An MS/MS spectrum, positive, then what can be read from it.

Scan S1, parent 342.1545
342.1546 549 precursor
166.1228 331 C10H16NO+
130.0501 89 C5H8NO3+
121.0648 999 C8H9O+
103.0543 45 C8H7+
95.0491 331 C6H7O+
91.0540 132 C7H7+
77.0387 72 C6H5+
65.0387 59 C5H5+
56.9651 127
53.0390 283 C4H5+
51.0233 281 C4H3+
-> Ion C16H24NO7+, likely [M+H]+ of C16H23NO7; structure open. Class: Organooxygen compounds. Eluted at 104 s.
Ranked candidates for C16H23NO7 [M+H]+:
  CN(C)CCc1ccc(OC2OC(C(=O)O)C(O)C(O)C2O)cc1 (in silico) (0.19)
  other (0.81)

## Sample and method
Source: Homo sapiens
Instrument: Q Exactive
Study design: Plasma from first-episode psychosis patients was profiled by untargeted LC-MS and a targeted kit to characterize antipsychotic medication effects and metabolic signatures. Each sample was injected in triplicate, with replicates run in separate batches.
Clinical group: first episode psychosis
Material: plasma
Project: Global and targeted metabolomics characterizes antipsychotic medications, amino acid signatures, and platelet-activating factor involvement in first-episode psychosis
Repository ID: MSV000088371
